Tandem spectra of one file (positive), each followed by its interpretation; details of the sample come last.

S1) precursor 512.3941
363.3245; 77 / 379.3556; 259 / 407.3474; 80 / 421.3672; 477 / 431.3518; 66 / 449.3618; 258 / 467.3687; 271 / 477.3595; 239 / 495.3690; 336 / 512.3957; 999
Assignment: Likely formula C29H50O6 ([M+NH4]+, ion C29H54NO6+). tR 3.9 min.
Fragment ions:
512.3957: precursor
495.3690: C29H51O6+ (NH3 lost)
477.3595: C29H49O5+ (H2O + NH3 lost)
467.3687: C28H51O5+ (CH3NO lost)
449.3618: C28H49O4+ (CH5NO2 lost)
431.3518: C28H47O3+ (CH7NO3 lost)
421.3672: C27H49O3+ (C2H5NO3 lost)
379.3556: C25H47O2+
363.3245: C24H43O2+

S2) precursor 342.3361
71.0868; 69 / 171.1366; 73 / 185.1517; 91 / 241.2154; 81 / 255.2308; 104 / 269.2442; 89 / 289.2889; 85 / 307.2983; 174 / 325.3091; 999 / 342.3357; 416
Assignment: The ion is C21H44NO2+. tR 4.1 min.
Fragment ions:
342.3357: precursor
325.3091: C21H41O2+ (NH3 lost)
307.2983: C21H39O+ (H2O + NH3 lost)
289.2889: C21H37+ (2 H2O + NH3 lost)
255.2308: C16H31O2+ (C5H13N lost)
241.2154: C15H29O2+
185.1517: C11H21O2+
171.1366: C10H19O2+
Possible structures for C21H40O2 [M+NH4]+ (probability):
10-[(1R,2S)-2-octylcyclopropyl]decanoic acid, CCCCCCCCC1CC1CCCCCCCCCC(=O)O 0.07
not listed 0.93

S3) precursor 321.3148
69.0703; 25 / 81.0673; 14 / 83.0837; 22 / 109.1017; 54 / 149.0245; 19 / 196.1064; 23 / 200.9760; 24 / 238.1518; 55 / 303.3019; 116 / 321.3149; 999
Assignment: The ion is C22H41O+. tR 4.5 min.
Fragment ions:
321.3149: precursor
303.3019: C22H39+ (H2O lost)
109.1017: C8H13+
69.0703: C5H9+

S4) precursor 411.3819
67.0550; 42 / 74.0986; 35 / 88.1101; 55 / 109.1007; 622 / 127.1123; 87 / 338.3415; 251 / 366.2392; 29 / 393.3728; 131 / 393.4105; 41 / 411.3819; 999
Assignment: The ion is C26H51O3+. tR 4.5 min.
Fragment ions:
411.3819: precursor
393.3728: C26H49O2+ (H2O lost)
127.1123: C8H15O+
109.1007: C8H13+
67.0550: C5H7+

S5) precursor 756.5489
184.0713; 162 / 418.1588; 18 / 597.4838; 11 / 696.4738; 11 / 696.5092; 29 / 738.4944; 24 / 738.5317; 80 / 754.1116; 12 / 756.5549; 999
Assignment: Lipid: PC 34:3 (C42H78NO8P, [M+H]+). tR 4.5 min.
Fragment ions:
756.5549: precursor
418.1588: C18H29NO8P+

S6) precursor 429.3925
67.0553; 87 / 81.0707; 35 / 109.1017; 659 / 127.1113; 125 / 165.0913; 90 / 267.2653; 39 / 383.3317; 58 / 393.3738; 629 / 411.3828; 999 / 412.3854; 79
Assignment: Likely formula C26H52O4 ([M+H]+, ion C26H53O4+). tR 4.6 min.
Fragment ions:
411.3828: C26H51O3+ (H2O lost)
393.3738: C26H49O2+ (2 H2O lost)
127.1113: C8H15O+
109.1017: C8H13+
67.0553: C5H7+

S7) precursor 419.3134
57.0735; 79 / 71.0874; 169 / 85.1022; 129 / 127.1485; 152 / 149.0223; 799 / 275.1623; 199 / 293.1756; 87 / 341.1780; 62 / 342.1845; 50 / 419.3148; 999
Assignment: The ion is C26H43O4+. Likely class: Benzene and substituted derivatives. tR 4.9 min.
Fragment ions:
419.3148: precursor
293.1756: C17H25O4+
275.1623: C17H23O3+
149.0223: C8H5O3+
127.1485: C9H19+
85.1022: C6H13+

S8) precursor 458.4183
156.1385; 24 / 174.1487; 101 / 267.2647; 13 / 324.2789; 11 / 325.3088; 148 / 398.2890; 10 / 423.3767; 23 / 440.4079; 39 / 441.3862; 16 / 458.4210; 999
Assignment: Likely formula C27H55NO4 ([M+H]+, ion C27H56NO4+). tR 5.0 min.
Fragment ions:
458.4210: precursor
440.4079: C27H54NO3+ (H2O lost)
325.3088: C21H41O2+
174.1487: C9H20NO2+
156.1385: C9H18NO+
Possible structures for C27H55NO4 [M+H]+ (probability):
CCCCCCCCCCCCCCCCCC(=O)OC(C)CN(CC(C)O)CC(C)O (in silico) 0.10
not listed 0.90

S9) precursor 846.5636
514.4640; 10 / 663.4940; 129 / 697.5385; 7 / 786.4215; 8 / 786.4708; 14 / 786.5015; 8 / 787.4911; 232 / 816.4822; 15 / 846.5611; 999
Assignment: [M+Na]+ of PC 38:5;O, C46H82NO9P. tR 5.1 min.
Fragment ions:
846.5611: precursor
787.4911: C43H73NaO9P+ (C3H9N lost)
514.4640: C34H60NO2+

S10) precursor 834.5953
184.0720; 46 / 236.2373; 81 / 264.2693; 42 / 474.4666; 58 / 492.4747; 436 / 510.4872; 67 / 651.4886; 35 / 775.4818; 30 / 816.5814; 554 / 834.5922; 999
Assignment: Tentative: Hex2Cer 32:1;O2 (C44H83NO13, [M+H]+). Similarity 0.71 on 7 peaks. tR 5.2 min.
Fragment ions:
834.5922: precursor
816.5814: C44H82NO12+ (H2O lost)
474.4666: C32H60NO+
264.2693: C18H34N+
236.2373: C16H30N+

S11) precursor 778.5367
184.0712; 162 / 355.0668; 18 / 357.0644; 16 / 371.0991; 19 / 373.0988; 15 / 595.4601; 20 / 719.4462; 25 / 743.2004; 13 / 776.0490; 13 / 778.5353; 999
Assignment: [M+H]+ of PC 36:6, C44H76NO8P (rule-based lipid annotation). Only the total of carbons and double bonds is known. tR 5.5 min.

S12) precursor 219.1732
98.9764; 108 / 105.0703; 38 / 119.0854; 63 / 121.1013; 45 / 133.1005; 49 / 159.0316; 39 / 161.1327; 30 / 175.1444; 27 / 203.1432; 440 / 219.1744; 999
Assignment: The ion is C15H23O+. tR 5.7 min.
Fragment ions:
219.1744: precursor
203.1432: C14H19O+ (CH4 lost)
161.1327: C12H17+ (C3H6O lost)
133.1005: C10H13+ (C5H10O lost)
121.1013: C9H13+ (C6H10O lost)
119.0854: C9H11+
105.0703: C8H9+

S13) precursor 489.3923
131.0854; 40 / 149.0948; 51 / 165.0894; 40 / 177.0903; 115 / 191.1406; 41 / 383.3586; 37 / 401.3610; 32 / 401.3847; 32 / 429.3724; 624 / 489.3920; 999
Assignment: The ion is C31H53O4+. tR 5.7 min.
Fragment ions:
489.3920: precursor
429.3724: C29H49O2+ (C2H4O2 lost)
401.3610: C24H49O4+ (C7H4 lost)
177.0903: C11H13O2+
165.0894: C10H13O2+
149.0948: C10H13O+
131.0854: C10H11+

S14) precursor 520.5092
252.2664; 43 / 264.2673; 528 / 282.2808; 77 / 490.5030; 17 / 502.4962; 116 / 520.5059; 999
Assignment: The ion is C34H66NO2+. tR 5.8 min.
Fragment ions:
520.5059: precursor
502.4962: C34H64NO+ (H2O lost)
282.2808: C18H36NO+
264.2673: C18H34N+
252.2664: C17H34N+

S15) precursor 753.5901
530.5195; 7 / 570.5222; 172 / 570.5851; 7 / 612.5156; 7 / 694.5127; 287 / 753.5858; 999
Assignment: [M+Na]+ of SM 36:1;O2, C41H83N2O6P. tR 6.6 min.
Fragment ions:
753.5858: precursor
694.5127: C38H74NNaO6P+ (C3H9N lost)

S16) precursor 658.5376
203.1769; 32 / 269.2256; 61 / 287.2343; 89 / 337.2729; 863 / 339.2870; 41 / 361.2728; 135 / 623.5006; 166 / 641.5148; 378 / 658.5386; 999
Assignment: [M+NH4]+ of DG 18:2_20:4, C41H68O5 (rule-based lipid annotation). tR 7.2 min.
Fragment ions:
658.5386: precursor
641.5148: C41H69O5+ (NH3 lost)
623.5006: C41H67O4+ (H2O + NH3 lost)
361.2728: C23H37O3+
339.2870: C21H39O3+
337.2729: C21H37O3+
287.2343: C20H31O+
269.2256: C20H29+

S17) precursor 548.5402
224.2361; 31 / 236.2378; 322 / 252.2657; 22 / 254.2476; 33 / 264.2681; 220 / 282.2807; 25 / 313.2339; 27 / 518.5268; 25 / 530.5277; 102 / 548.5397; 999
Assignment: Level 3: Cer 36:1;O2 | C36H71NO3 | [M+H-H2O]+. Sum composition; the individual chains are not resolved. tR 7.5 min.
Fragment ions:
548.5397: precursor
530.5277: C36H68NO+ (H2O lost)
518.5268: C35H68NO+ (CH2O lost)
282.2807: C18H36NO+
264.2681: C18H34N+
254.2476: C16H32NO+
236.2378: C16H30N+
224.2361: C15H30N+

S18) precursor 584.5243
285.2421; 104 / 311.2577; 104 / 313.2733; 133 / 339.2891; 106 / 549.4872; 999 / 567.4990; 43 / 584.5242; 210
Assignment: Likely formula C35H66O5 ([M+NH4]+, ion C35H70NO5+). tR 7.5 min.
Fragment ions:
584.5242: precursor
567.4990: C35H67O5+ (NH3 lost)
549.4872: C35H65O4+ (H2O + NH3 lost)
339.2891: C21H39O3+
313.2733: C19H37O3+
311.2577: C19H35O3+
285.2421: C17H33O3+

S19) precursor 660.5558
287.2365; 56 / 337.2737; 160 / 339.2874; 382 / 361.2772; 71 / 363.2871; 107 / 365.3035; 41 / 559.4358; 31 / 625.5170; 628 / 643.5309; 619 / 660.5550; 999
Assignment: [M+NH4]+ of DG 38:5, C41H70O5 (rule-based lipid annotation). Sum composition; the individual chains are not resolved. tR 7.5 min.
Fragment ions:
660.5550: precursor
643.5309: C41H71O5+ (NH3 lost)
625.5170: C41H69O4+ (H2O + NH3 lost)
559.4358: C35H59O5+
365.3035: C23H41O3+
363.2871: C23H39O3+
339.2874: C21H39O3+
337.2737: C21H37O3+
287.2365: C20H31O+

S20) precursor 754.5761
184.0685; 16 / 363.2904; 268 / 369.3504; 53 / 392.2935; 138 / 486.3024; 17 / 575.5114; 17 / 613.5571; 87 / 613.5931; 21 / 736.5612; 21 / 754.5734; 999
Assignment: The ion is C43H81NO7P+. Likely class: Glycerophospholipids. tR 7.6 min.
Fragment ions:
754.5734: precursor
736.5612: C43H79NO6P+ (H2O lost)
613.5931: C42H77O2+
613.5571: C41H73O3+
369.3504: C27H45+
363.2904: C23H39O3+

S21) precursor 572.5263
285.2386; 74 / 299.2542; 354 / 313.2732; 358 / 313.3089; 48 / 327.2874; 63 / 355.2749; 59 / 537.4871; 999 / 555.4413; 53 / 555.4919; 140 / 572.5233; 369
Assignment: Head-group and chain ions give diacylglycerol: DG 15:0_16:0, C34H66O5, [M+NH4]+. tR 7.6 min.
Fragment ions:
572.5233: precursor
537.4871: C34H65O4+ (H2O + NH3 lost)
327.2874: C20H39O3+
313.3089: C20H41O2+
313.2732: C19H37O3+

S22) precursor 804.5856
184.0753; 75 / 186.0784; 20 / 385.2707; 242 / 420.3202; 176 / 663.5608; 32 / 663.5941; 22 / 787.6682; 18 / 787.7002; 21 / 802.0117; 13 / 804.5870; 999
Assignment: The ion is C47H83NO7P+. tR 7.7 min.
Fragment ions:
804.5870: precursor
420.3202: C22H47NO4P+
184.0753: C12H10NO+

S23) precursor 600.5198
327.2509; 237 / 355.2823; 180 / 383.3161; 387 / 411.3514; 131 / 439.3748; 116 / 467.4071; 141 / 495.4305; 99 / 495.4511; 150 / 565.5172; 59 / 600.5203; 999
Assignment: The ion is C35H70NO6+. tR 7.9 min.
Fragment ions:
600.5203: precursor
467.4071: C29H55O4+
439.3748: C27H51O4+
383.3161: C23H43O4+
355.2823: C21H39O4+
327.2509: C19H35O4+

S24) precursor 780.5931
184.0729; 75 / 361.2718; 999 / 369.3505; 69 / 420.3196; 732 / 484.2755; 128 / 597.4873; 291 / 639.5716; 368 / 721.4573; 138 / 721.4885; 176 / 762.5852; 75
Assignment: The ion is C45H83NO7P+. tR 7.9 min.
Fragment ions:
639.5716: C43H75O3+
420.3196: C22H47NO4P+
369.3505: C27H45+
361.2718: C23H37O3+
184.0729: C5H15NO4P+

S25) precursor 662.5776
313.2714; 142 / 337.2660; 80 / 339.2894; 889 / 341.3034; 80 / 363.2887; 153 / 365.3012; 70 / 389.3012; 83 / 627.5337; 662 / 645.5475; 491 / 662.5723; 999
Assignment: Likely formula C41H72O5 ([M+NH4]+, ion C41H76NO5+). tR 8.0 min.
Fragment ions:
662.5723: precursor
645.5475: C41H73O5+ (NH3 lost)
627.5337: C41H71O4+ (H2O + NH3 lost)
389.3012: C25H41O3+
365.3012: C23H41O3+
363.2887: C23H39O3+
341.3034: C21H41O3+
339.2894: C21H39O3+
313.2714: C19H37O3+

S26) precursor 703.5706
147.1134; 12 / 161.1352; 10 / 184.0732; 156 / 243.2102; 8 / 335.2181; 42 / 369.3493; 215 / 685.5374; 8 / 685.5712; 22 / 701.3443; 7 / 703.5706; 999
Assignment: SM 34:1;O2, C39H79N2O6P, [M+H]+; sphingomyelin by its class-specific fragments. tR 8.0 min.
Fragment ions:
703.5706: precursor
184.0732: C5H15NO4P+
147.1134: C6H15N2O2+

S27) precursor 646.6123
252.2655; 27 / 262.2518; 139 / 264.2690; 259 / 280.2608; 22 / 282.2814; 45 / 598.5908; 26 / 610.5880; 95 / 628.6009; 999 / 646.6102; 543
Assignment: The ion is C42H80NO3+. tR 8.2 min.
Fragment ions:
646.6102: precursor
628.6009: C42H78NO2+ (H2O lost)
610.5880: C42H76NO+ (2 H2O lost)
264.2690: C18H34N+
262.2518: C18H32N+

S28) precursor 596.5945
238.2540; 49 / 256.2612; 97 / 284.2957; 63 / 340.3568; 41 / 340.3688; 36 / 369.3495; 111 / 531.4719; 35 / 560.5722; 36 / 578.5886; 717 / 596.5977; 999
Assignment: Best ion formula, uncertain: C38H78NO3+. This ion alone may not settle the call. tR 8.2 min.
Fragment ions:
596.5977: precursor
578.5886: C38H76NO2+ (H2O lost)
560.5722: C38H74NO+ (2 H2O lost)
340.3568: C22H46NO+
284.2957: C18H38NO+
256.2612: C16H34NO+
238.2540: C16H32N+

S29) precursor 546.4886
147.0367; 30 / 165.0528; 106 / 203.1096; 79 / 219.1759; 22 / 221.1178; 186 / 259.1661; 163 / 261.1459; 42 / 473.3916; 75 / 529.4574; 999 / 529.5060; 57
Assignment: The ion is C35H64NO3+. This ion alone may not settle the call. tR 8.4 min.
Fragment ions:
529.4574: C35H61O3+ (NH3 lost)
261.1459: C16H21O3+
221.1178: C13H17O3+

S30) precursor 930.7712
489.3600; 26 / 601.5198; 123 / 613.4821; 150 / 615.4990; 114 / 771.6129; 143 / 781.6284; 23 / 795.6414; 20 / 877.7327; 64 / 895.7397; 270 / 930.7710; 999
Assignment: The ion is C57H104NO8+. tR 8.6 min.
Fragment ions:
930.7710: precursor
895.7397: C57H99O7+ (H2O + NH3 lost)
771.6129: C48H83O7+
615.4990: C39H67O5+
613.4821: C39H65O5+
601.5198: C39H69O4+

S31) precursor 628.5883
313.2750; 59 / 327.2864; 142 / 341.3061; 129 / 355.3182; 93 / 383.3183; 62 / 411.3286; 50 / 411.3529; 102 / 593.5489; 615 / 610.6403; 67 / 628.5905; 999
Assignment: Level 3: DG 35:0 | C38H74O5 | [M+NH4]+. Only the total of carbons and double bonds is known. tR 8.6 min.
Fragment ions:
628.5905: precursor
593.5489: C38H73O4+ (H2O + NH3 lost)
355.3182: C22H43O3+
341.3061: C21H41O3+
327.2864: C20H39O3+
313.2750: C19H37O3+

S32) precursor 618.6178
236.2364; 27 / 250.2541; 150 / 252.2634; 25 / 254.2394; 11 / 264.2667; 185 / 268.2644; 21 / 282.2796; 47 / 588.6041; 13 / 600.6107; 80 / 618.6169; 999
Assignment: Cer 41:1;O2, C41H81NO3, [M+H-H2O]+; ceramide by its class-specific fragments. tR 8.8 min.
Fragment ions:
618.6169: precursor
600.6107: C41H78NO+ (H2O lost)
588.6041: C40H78NO+ (CH2O lost)
282.2796: C18H36NO+
268.2644: C17H34NO+
264.2667: C18H34N+
250.2541: C17H32N+
236.2364: C16H30N+

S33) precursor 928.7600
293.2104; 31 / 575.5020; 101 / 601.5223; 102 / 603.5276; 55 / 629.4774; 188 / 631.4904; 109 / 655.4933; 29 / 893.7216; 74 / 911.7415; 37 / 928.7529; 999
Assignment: The ion is C55H103NNaO8+. This ion alone may not settle the call. tR 8.8 min.
Fragment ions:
928.7529: precursor
655.4933: C39H68NaO6+
629.4774: C37H66NaO6+
603.5276: C37H72NaO4+
601.5223: C39H69O4+

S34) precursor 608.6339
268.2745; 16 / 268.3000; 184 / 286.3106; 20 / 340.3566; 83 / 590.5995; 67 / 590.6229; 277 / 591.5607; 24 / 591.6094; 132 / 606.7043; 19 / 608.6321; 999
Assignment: Likely formula C40H81NO2 ([M+H]+, ion C40H82NO2+). Likely class: Fatty Acyls. tR 9.0 min.
Fragment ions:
608.6321: precursor
591.6094: C40H79O2+ (NH3 lost)
590.6229: C40H80NO+ (H2O lost)
340.3566: C22H46NO+
286.3106: C18H40NO+
268.3000: C18H38N+
Possible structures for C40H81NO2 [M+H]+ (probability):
N-[(2S,3R)-3-hydroxyoctadecan-2-yl]docosanamide, CCCCCCCCCCCCCCCCCCCCCC(=O)NC(C)C(O)CCCCCCCCCCCCCCC 0.30
CCCCCCCCCCCCCCCCCCCCCC(=O)NC(CO)CCCCCCCCCCCCCCCC (in silico) 0.05
not listed 0.65

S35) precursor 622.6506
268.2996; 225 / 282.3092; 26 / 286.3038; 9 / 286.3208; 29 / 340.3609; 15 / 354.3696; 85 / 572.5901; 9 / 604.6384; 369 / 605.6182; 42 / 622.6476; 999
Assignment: Likely formula C41H83NO2 ([M+H]+, ion C41H84NO2+). tR 9.1 min.
Fragment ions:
622.6476: precursor
605.6182: C41H81O2+ (NH3 lost)
604.6384: C41H82NO+ (H2O lost)
354.3696: C23H48NO+
268.2996: C18H38N+
Possible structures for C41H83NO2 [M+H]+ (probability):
CCCCCCCCCCCCCCCCCCCCCCC(=O)NC(C)C(O)CCCCCCCCCCCCCCC (in silico) 0.19
not listed 0.81

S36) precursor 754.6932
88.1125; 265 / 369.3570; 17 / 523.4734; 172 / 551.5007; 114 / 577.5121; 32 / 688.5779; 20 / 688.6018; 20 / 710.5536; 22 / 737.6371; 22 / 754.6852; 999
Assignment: The ion is C46H92NO6+. Likely class: Glycerolipids. tR 9.2 min.
Fragment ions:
754.6852: precursor
551.5007: C35H67O4+
523.4734: C33H63O4+

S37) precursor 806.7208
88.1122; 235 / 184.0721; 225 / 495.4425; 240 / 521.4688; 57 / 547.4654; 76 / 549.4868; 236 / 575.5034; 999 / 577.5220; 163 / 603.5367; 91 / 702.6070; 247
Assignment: The ion is C50H96NO6+. Likely class: Glycerolipids. tR 9.3 min.
Fragment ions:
603.5367: C39H71O4+
577.5220: C37H69O4+
575.5034: C37H67O4+
549.4868: C35H65O4+
495.4425: C31H59O4+

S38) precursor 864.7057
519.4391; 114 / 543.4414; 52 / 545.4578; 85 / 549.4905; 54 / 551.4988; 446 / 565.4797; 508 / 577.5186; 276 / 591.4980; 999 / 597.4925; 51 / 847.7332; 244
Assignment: Best ion formula, uncertain: C55H94NO6+. tR 9.5 min.
Fragment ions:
591.4980: C37H67O5+
577.5186: C37H69O4+
565.4797: C35H65O5+
551.4988: C35H67O4+
545.4578: C35H61O4+
543.4414: C35H59O4+
519.4391: C33H59O4+

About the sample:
Species named by the depositors: Homo sapiens
Study: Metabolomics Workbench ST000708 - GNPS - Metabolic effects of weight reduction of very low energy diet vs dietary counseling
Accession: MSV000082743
